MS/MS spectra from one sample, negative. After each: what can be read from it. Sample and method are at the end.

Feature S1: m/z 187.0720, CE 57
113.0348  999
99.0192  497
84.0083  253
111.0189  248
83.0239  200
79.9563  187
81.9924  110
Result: Ion formula C7H11N2O4-; adduct and structure open. Estimated probability 1.00. tR 1.8 min.
Assigned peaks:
81.9924: C3NO2-
83.0239: C3H3N2O-
84.0083: C3H2NO2-
99.0192: C3H3N2O2- (C4H8O2 lost)
111.0189: C4H3N2O2- (C3H8O2 lost)
113.0348: C4H5N2O2- (C3H6O2 lost)

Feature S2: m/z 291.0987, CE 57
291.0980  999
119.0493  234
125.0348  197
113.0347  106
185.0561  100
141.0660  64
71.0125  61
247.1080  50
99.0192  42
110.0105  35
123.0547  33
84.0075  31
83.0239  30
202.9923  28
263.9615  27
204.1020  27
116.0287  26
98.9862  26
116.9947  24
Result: Likely formula C14H16N2O5 ([M-H]-, ion C14H15N2O5-). Likely class: Carboxylic acids and derivatives. Estimated probability 0.95. tR 1.9 min.
Ranked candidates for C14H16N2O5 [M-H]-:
O=C(O)CCC1NC(=O)C(Cc2ccc(O)cc2)NC1=O (in silico): 0.21
something else: 0.79
Assigned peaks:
71.0125: C3H3O2-
83.0239: C3H3N2O-
84.0075: C3H2NO2-
99.0192: C3H3N2O2-
113.0347: C4H5N2O2-
116.9947: C2HN2O4-
119.0493: C8H7O-
123.0547: C6H7N2O-
125.0348: C5H5N2O2-
141.0660: C6H9N2O2-
185.0561: C7H9N2O4-
204.1020: C12H14NO2- (C2HNO3 lost)
247.1080: C13H15N2O3- (CO2 lost)
291.0980: C14H15N2O5- precursor

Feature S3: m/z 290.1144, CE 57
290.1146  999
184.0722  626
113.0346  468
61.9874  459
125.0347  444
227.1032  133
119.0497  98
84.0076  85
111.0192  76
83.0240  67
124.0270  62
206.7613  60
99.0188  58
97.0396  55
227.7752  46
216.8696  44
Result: Ion formula C14H16N3O4-; adduct and structure open. Likely class: Carboxylic acids and derivatives. Estimated probability 0.95. tR 1.9 min.
Assigned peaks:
83.0240: C3H3N2O-
84.0076: C3H2NO2-
97.0396: C4H5N2O-
99.0188: C3H3N2O2-
111.0192: C4H3N2O2-
113.0346: C4H5N2O2-
119.0497: C8H7O-
125.0347: C5H5N2O2-
184.0722: C7H10N3O3-
290.1146: C14H16N3O4- precursor

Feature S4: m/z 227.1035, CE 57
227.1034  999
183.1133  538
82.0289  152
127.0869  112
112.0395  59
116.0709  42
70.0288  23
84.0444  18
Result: Ion formula C10H15N2O4-; adduct and structure open. Likely class: Carboxylic acids and derivatives. Estimated probability 1.00. tR 1.9 min.
Assigned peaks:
70.0288: C3H4NO-
82.0289: C4H4NO-
112.0395: C5H6NO2-
116.0709: C5H10NO2-
127.0869: C6H11N2O-
183.1133: C9H15N2O2- (CO2 lost)
227.1034: C10H15N2O4- precursor

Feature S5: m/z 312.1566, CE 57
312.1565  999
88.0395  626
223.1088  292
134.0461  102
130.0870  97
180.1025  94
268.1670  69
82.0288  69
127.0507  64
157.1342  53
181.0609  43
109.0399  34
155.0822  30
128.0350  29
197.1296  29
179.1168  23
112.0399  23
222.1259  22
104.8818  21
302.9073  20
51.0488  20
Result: Ion formula C14H22N3O5-; adduct and structure open. Estimated probability 0.99. tR 1.9 min.
Assigned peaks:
82.0288: C4H4NO-
88.0395: C3H6NO2-
109.0399: C5H5N2O-
127.0507: C5H7N2O2-
128.0350: C5H6NO3-
130.0870: C6H12NO2-
134.0461: C4H8NO4-
155.0822: C7H11N2O2-
157.1342: C8H17N2O-
180.1025: C10H14NO2-
181.0609: C8H9N2O3-
197.1296: C10H17N2O2-
223.1088: C11H15N2O3- (C3H7NO2 lost)
268.1670: C13H22N3O3- (CO2 lost)
312.1565: C14H22N3O5- precursor

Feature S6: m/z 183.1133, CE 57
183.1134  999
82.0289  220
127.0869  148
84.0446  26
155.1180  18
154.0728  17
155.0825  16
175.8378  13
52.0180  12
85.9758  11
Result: Ion formula C9H15N2O2-; adduct and structure open. Likely class: Carboxylic acids and derivatives. May be an in-source fragment. Estimated probability 1.00. tR 1.9 min.
Assigned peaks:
52.0180: C3H2N-
82.0289: C4H4NO-
84.0446: C4H6NO- (C5H9NO lost)
127.0869: C6H11N2O- (C3H4O lost)
155.0825: C7H11N2O2- (C2H4 lost)
155.1180: C8H15N2O- (CO lost)
183.1134: C9H15N2O2- precursor

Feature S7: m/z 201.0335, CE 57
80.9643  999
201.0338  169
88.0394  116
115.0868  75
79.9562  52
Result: Likely formula C7H10N2O3S ([M-H]-, ion C7H9N2O3S-). Estimated probability 0.99. tR 1.9 min.
Ranked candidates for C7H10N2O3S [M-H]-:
(4-aminoanilino)methanesulfonic acid, Nc1ccc(NCS(=O)(=O)O)cc1: 0.14
(2,5-diaminophenyl)methanesulfonic acid, Nc1ccc(N)c(CS(=O)(=O)O)c1: 0.07
something else: 0.79
Assigned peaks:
80.9643: HO3S-
88.0394: C3H6NO2-
201.0338: C7H9N2O3S- precursor

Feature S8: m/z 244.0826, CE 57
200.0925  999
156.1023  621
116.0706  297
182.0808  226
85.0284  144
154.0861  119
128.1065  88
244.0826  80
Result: Likely formula C10H15NO6 ([M-H]-, ion C10H14NO6-). Likely class: Carboxylic acids and derivatives. Estimated probability 0.99. tR 2.0 min.
Assigned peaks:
85.0284: C4H5O2-
116.0706: C5H10NO2-
128.1065: C7H14NO-
154.0861: C8H12NO2- (C2H2O4 lost)
156.1023: C8H14NO2- (C2O4 lost)
182.0808: C9H12NO3- (CH2O3 lost)
200.0925: C9H14NO4- (CO2 lost)
244.0826: C10H14NO6- precursor

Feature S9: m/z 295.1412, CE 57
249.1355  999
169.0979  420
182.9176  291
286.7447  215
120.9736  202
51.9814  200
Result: Ion formula C13H19N4O4-; adduct and structure open. Likely class: Carboxylic acids and derivatives. This ion alone may not settle the call. Estimated probability 0.98. tR 2.0 min.
Assigned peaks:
169.0979: C8H13N2O2-
249.1355: C12H17N4O2- (CH2O2 lost)

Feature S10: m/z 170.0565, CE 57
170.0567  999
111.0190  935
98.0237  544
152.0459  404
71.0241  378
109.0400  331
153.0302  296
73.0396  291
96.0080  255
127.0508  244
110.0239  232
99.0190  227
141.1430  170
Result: Ion formula C6H8N3O3-; adduct and structure open. Likely class: Carboxylic acids and derivatives. Estimated probability 1.00. tR 2.0 min.
Assigned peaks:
71.0241: C2H3N2O- (C4H5NO2 lost)
73.0396: C2H5N2O- (C4H3NO2 lost)
96.0080: C4H2NO2- (C2H6N2O lost)
98.0237: C4H4NO2- (C2H4N2O lost)
99.0190: C3H3N2O2- (C3H5NO lost)
109.0400: C5H5N2O- (CH3NO2 lost)
110.0239: C5H4NO2- (CH4N2O lost)
111.0190: C4H3N2O2- (C2H5NO lost)
127.0508: C5H7N2O2- (HNCO lost)
152.0459: C6H6N3O2- (H2O lost)
153.0302: C6H5N2O3- (NH3 lost)
170.0567: C6H8N3O3- precursor

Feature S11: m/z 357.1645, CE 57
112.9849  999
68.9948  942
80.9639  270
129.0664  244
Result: Ion formula C14H24F3N2O5-; adduct and structure open. Likely class: Carboxylic acids and derivatives. This ion alone may not settle the call. Estimated probability 0.98. tR 2.0 min.
Assigned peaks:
68.9948: CF3-
112.9849: C2F3O2-
129.0664: C5H9N2O2-

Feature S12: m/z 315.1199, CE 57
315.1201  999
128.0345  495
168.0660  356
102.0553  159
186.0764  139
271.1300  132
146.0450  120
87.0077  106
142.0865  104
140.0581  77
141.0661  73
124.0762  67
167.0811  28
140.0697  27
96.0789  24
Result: Ion formula C13H19N2O7-; adduct and structure open. Likely class: Carboxylic acids and derivatives. Estimated probability 1.00. tR 2.1 min.
Assigned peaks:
87.0077: C3H3O3-
102.0553: C4H8NO2-
124.0762: C7H10NO-
128.0345: C5H6NO3-
140.0697: C7H10NO2-
141.0661: C6H9N2O2-
142.0865: C7H12NO2-
146.0450: C5H8NO4-
167.0811: C8H11N2O2-
168.0660: C8H10NO3-
186.0764: C8H12NO4-
271.1300: C12H19N2O5- (CO2 lost)
315.1201: C13H19N2O7- precursor

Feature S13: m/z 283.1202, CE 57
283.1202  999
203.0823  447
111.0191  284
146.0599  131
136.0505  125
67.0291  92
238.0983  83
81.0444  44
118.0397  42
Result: Ion formula C15H15N4O2-; adduct and structure open. Likely class: Carboxylic acids and derivatives. Estimated probability 0.91. tR 2.1 min.
Assigned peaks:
67.0291: C3H3N2-
81.0444: C4H5N2-
111.0191: C4H3N2O2-
118.0397: C6H4N3-
136.0505: C6H6N3O-
146.0599: C9H8NO-
203.0823: C11H11N2O2- (C4H4N2 lost)
238.0983: C14H12N3O- (CH3NO lost)
283.1202: C15H15N4O2- precursor

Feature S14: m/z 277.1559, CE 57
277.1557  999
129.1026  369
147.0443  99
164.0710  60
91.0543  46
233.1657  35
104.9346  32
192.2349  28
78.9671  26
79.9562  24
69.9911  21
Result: Ion formula C15H21N2O3-; adduct and structure open. Likely class: Carboxylic acids and derivatives. Estimated probability 1.00. tR 2.1 min.
Assigned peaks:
91.0543: C7H7-
129.1026: C6H13N2O-
147.0443: C9H7O2-
164.0710: C9H10NO2-
233.1657: C14H21N2O- (CO2 lost)
277.1557: C15H21N2O3- precursor

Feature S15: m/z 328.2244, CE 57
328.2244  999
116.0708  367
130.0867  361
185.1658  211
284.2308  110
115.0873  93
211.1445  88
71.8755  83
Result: Likely formula C16H31N3O4 ([M-H]-, ion C16H30N3O4-). Estimated probability 0.98. tR 2.1 min.
Ranked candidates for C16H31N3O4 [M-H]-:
Val-Ile-Val, CCC(C)C(NC(=O)C(N)C(C)C)C(=O)NC(C(=O)O)C(C)C: 0.04
Val-Val-Ile, CCC(C)C(NC(=O)C(NC(=O)C(N)C(C)C)C(C)C)C(=O)O: 0.03
Val-Leu-Val, CC(C)CC(NC(=O)C(N)C(C)C)C(=O)NC(C(=O)O)C(C)C: 0.03
something else: 0.90
Assigned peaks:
115.0873: C5H11N2O-
116.0708: C5H10NO2-
130.0867: C6H12NO2-
185.1658: C10H21N2O-
211.1445: C11H19N2O2-
284.2308: C15H30N3O2- (CO2 lost)
328.2244: C16H30N3O4- precursor

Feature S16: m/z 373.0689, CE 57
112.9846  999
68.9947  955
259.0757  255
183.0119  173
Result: Ion formula C12H16F3N2O6S-; adduct and structure open. Likely class: Carboxylic acids and derivatives. This ion alone may not settle the call. Estimated probability 0.98. tR 2.1 min.
Assigned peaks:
68.9947: CF3-

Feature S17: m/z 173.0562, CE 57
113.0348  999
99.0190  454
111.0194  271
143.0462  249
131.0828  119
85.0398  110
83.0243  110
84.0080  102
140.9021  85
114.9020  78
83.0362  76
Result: Ion formula C6H9N2O4-; adduct and structure open. Estimated probability 1.00. tR 2.1 min.
Assigned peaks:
83.0243: C3H3N2O- (C3H6O3 lost)
84.0080: C3H2NO2- (C3H7NO2 lost)
85.0398: C3H5N2O- (C3H4O3 lost)
99.0190: C3H3N2O2- (C3H6O2 lost)
111.0194: C4H3N2O2- (C2H6O2 lost)
113.0348: C4H5N2O2- (C2H4O2 lost)
143.0462: C5H7N2O3- (CH2O lost)

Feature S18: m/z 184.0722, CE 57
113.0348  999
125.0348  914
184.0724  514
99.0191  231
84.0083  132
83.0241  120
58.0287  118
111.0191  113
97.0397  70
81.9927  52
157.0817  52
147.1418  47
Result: Ion formula C7H10N3O3-; adduct and structure open. Likely class: Carboxylic acids and derivatives. Estimated probability 1.00. tR 2.1 min.
Assigned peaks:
58.0287: C2H4NO-
81.9927: C3NO2-
83.0241: C3H3N2O-
84.0083: C3H2NO2-
97.0397: C4H5N2O- (C3H5NO2 lost)
99.0191: C3H3N2O2- (C4H7NO lost)
111.0191: C4H3N2O2- (C3H7NO lost)
113.0348: C4H5N2O2- (C3H5NO lost)
125.0348: C5H5N2O2- (C2H5NO lost)
184.0724: C7H10N3O3- precursor

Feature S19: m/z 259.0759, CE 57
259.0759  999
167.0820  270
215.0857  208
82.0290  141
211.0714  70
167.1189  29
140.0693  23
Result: Ion formula C10H15N2O4S-; adduct and structure open. Likely class: Carboxylic acids and derivatives. Estimated probability 1.00. tR 2.1 min.
Assigned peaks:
82.0290: C4H4NO-
167.0820: C8H11N2O2- (C2H4O2S lost)
167.1189: C9H15N2O- (CO3S lost)
211.0714: C9H11N2O4- (CH4S lost)
215.0857: C9H15N2O2S- (CO2 lost)
259.0759: C10H15N2O4S- precursor

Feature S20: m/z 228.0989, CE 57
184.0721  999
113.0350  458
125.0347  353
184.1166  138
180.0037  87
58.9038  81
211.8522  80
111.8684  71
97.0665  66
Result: Likely formula C9H15N3O4 ([M-H]-, ion C9H14N3O4-). Estimated probability 0.98. tR 2.1 min.
Ranked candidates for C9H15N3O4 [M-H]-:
3-[5-(1-hydroxyethyl)-3,6-dioxopiperazin-2-yl]propanamide, CC(O)C1NC(=O)C(CCC(N)=O)NC1=O (in silico): 0.08
CC1NC(=O)CNC(=O)C(C(C)O)NC1=O (in silico): 0.03
something else: 0.89
Assigned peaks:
97.0665: C6H9O-
113.0350: C4H5N2O2-
125.0347: C5H5N2O2-
184.0721: C7H10N3O3- (C2H4O lost)

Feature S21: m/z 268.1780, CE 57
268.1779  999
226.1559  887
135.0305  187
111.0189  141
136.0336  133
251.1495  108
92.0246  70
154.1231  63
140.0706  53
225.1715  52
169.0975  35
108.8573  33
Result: Best ion formula, uncertain: C12H22N5O2-. Likely class: Carboxylic acids and derivatives. Estimated probability 0.83. tR 2.1 min.
Assigned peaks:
92.0246: C4H2N3-
111.0189: C4H3N2O2-
135.0305: C5H3N4O-
140.0706: C7H10NO2-
154.1231: C9H16NO-
225.1715: C11H21N4O- (HNCO lost)
226.1559: C11H20N3O2- (CH2N2 lost)
251.1495: C12H19N4O2- (NH3 lost)
268.1779: C12H22N5O2- precursor

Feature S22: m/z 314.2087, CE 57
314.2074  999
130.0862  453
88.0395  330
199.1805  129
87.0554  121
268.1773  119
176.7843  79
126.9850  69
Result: Likely formula C15H29N3O4 ([M-H]-, ion C15H28N3O4-). Estimated probability 0.96. tR 2.2 min.
Ranked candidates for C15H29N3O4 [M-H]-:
Ala-Leu-Leu, CC(C)CC(NC(=O)C(CC(C)C)NC(=O)C(C)N)C(=O)O: 0.20
Ala-Ile-Ile, CCC(C)C(NC(=O)C(NC(=O)C(C)N)C(C)CC)C(=O)O: 0.07
Ala-Leu-Ile, CCC(C)C(NC(=O)C(CC(C)C)NC(=O)C(C)N)C(=O)O: 0.07
Ala-Ile-Leu, CCC(C)C(NC(=O)C(C)N)C(=O)NC(CC(C)C)C(=O)O: 0.06
something else: 0.60
Assigned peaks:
87.0554: C3H7N2O-
88.0395: C3H6NO2-
130.0862: C6H12NO2-
199.1805: C11H23N2O-
314.2074: C15H28N3O4- precursor

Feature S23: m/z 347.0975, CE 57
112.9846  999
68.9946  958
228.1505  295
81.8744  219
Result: Ion formula C13H16N4NaO6-; adduct and structure open. This ion alone may not settle the call. Estimated probability 0.94. tR 2.2 min.
Assigned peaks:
68.9946: CH2NaO2-
112.9846: C2H2NaO4-

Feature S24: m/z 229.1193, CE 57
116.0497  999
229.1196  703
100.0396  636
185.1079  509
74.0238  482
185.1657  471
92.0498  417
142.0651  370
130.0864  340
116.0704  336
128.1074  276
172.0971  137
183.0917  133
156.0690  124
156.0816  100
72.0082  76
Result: Likely formula C10H18N2O4 ([M-H]-, ion C10H17N2O4-). Likely class: Carboxylic acids and derivatives. Estimated probability 0.90. tR 2.2 min.
Assigned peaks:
72.0082: C2H2NO2-
74.0238: C2H4NO2-
92.0498: C6H6N-
100.0396: C4H6NO2-
116.0497: C8H6N-
116.0704: C5H10NO2-
128.1074: C7H14NO-
130.0864: C6H12NO2- (C4H5NO2 lost)
172.0971: C8H14NO3- (C2H3NO lost)
229.1196: C10H17N2O4- precursor

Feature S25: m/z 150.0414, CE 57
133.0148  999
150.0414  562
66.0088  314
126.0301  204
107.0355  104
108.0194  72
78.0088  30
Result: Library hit: guanine; C5H5N5O; [M-H]-; n1c(N)[nH]c(=O)c2[nH]cnc12. Compound class: Imidazopyrimidines. tR 2.2 min.
Assigned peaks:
78.0088: C3N3- (C2H4N2O lost)
107.0355: C4H3N4- (HNCO lost)
108.0194: C4H2N3O- (CH2N2 lost)
150.0414: C5H4N5O- precursor

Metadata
Mass spectrometer: Thermo Q Exactive HF hybrid Orbitrap
Dose: 20 µM
Run type: medium control
Material: bacterial growth medium
Treatment: Dofetilide
Medium: Brain Heart Infusion
Sample: sample source: bacterial growth media
Title: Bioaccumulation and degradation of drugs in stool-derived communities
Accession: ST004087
